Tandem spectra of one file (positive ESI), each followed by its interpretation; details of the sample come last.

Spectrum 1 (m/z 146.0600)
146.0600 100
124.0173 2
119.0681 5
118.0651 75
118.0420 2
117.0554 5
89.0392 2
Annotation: The ion is C9H8NO+. Observed at 2.7 min.
Assigned peaks: 118.0651 C8H8N+ loss of CO | 146.0600 precursor

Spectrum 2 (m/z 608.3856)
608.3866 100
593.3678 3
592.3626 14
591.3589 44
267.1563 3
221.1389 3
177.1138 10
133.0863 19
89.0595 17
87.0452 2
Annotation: The ion is C26H58NO14+. Likely class: Organooxygen compounds. Observed at 2.8 min.
Assigned peaks: 89.0595 C4H9O2+ | 133.0863 C6H13O3+ | 177.1138 C11H15NO+• | 221.1389 C10H21O5+ | 591.3589 C26H55O14+ loss of NH3 | 608.3866 precursor

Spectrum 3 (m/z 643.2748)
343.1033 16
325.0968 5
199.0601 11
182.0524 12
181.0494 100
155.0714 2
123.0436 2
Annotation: The ion is C34H43O12+. Likely class: Tannins. Observed at 3.9 min.
Assigned peaks: 181.0494 C9H9O4+ | 199.0601 C9H11O5+

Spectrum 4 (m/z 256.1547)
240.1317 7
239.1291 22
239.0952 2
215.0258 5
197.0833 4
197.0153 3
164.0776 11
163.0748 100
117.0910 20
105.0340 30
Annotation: C13H22NO4+; most likely C13H18O4 as [M+NH4]+. No structure assigned. Observed at 4.0 min.
Possible structures for C13H18O4 [M+NH4]+ (probability): 1-(2-hydroxypropoxy)propan-2-yl benzoate, CC(O)COCC(C)OC(=O)c1ccccc1 (0.28) | 1-(1-hydroxypropan-2-yloxy)propan-2-yl benzoate, CC(CO)OCC(C)OC(=O)c1ccccc1 (0.09) | 2-(2-hydroxypropoxy)propyl benzoate, CC(O)COC(C)COC(=O)c1ccccc1 (0.07) | 2-(1-hydroxypropan-2-yloxy)propyl benzoate, CC(CO)OC(C)COC(=O)c1ccccc1 (0.03) | other (0.53)
Assigned peaks: 105.0340 C7H5O+ | 117.0910 C6H13O2+ | 163.0748 C10H11O2+ loss of C3H11NO2

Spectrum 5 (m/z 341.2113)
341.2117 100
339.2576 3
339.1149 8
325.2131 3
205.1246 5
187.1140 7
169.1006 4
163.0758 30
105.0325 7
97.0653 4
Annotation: The ion is C22H29O3+. Observed at 4.8 min.
Assigned peaks: 97.0653 C6H9O+ | 105.0325 C7H5O+ | 163.0758 C10H11O2+ | 169.1006 C13H13+ | 341.2117 precursor

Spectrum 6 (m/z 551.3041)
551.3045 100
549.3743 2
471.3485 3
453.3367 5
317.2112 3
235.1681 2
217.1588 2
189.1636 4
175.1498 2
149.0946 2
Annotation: C30H47O7S+; most likely C30H46O7S as [M+H]+. No structure assigned. Likely class: Prenol lipids. Observed at 5.0 min.
Possible structures for C30H46O7S [M+H]+ (probability): CC1(C(=O)O)CCC2(C)CCC3(C)C(=CC(=O)C4C5(C)CCC(OS(=O)(=O)O)C(C)(C)C5CCC43C)C2C1 (in silico) (0.20) | other (0.80)
Assigned peaks: 189.1636 C14H21+ | 217.1588 C15H21O+ | 317.2112 C20H29O3+ | 453.3367 C30H45O3+ loss of H2O4S | 551.3045 precursor

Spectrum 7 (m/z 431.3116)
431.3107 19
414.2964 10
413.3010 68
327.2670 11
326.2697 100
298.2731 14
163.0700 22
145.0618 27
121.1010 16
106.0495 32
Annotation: C22H43N2O6+; most likely C22H42N2O6 as [M+H]+. No structure assigned. Observed at 5.7 min.
Possible structures for C22H42N2O6 [M+H]+ (probability): N-3-hydroxy-13-methyl-hexadecanoyl glycyl-serine, CC(C)CCCCCCCCCCCC(O)CC(=O)NCC(=O)NC(CO)C(=O)O (0.46) | CCCCCCCCCCCCCCC(O)CC(=O)NCC(=O)NC(CO)C(=O)O (in silico) (0.04) | other (0.50)
Assigned peaks: 106.0495 C3H8NO3+ | 121.1010 C9H13+ | 298.2731 C18H36NO2+ | 326.2697 C19H36NO3+ | 413.3010 C22H41N2O5+ loss of H2O | 431.3107 precursor

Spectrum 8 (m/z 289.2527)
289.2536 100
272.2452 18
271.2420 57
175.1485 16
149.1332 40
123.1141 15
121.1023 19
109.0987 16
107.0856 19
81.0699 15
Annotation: The ion is C20H33O+. Likely class: Prenol lipids. Observed at 5.9 min.
Assigned peaks: 81.0699 C6H9+ | 107.0856 C8H11+ | 149.1332 C11H17+ | 175.1485 C13H19+ | 271.2420 C20H31+ loss of H2O | 289.2536 precursor

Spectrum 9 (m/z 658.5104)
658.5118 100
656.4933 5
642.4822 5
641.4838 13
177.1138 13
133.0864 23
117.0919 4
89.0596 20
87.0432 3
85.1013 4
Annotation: The ion is C33H72NO11+. Observed at 6.4 min.
Assigned peaks: 85.1013 C6H13+ | 87.0432 C4H7O2+ | 89.0596 C4H9O2+ | 117.0919 C6H13O2+ | 133.0864 C6H13O3+ | 177.1138 C11H15NO+• | 641.4838 C33H69O11+ loss of NH3 | 658.5118 precursor

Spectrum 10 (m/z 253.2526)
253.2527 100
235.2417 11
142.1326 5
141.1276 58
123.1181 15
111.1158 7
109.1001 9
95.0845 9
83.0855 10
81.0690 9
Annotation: The ion is C17H33O+. Possibly formed in the source. Observed at 6.5 min.
Assigned peaks: 81.0690 C6H9+ | 83.0855 C6H11+ | 95.0845 C7H11+ | 109.1001 C8H13+ | 111.1158 C8H15+ | 141.1276 C9H17O+ | 235.2417 C17H31+ loss of H2O | 253.2527 precursor

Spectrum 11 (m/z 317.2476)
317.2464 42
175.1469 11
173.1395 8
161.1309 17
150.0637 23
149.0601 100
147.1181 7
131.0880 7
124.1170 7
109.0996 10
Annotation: The ion is C21H33O2+. Observed at 7.0 min.
Assigned peaks: 149.0601 C9H9O2+ | 317.2464 precursor

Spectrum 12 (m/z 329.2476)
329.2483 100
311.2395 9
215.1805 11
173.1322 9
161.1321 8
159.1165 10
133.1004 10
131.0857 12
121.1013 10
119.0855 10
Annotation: The ion is C22H33O2+. Observed at 7.1 min.
Assigned peaks: 119.0855 C9H11+ | 121.1013 C9H13+ | 131.0857 C10H11+ | 133.1004 C10H13+ | 159.1165 C12H15+ | 161.1321 C12H17+ | 173.1322 C13H17+ | 329.2483 precursor

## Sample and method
Species: Homo sapiens
Instrument: maXis
Material: feces
Project: Danone fermentation study
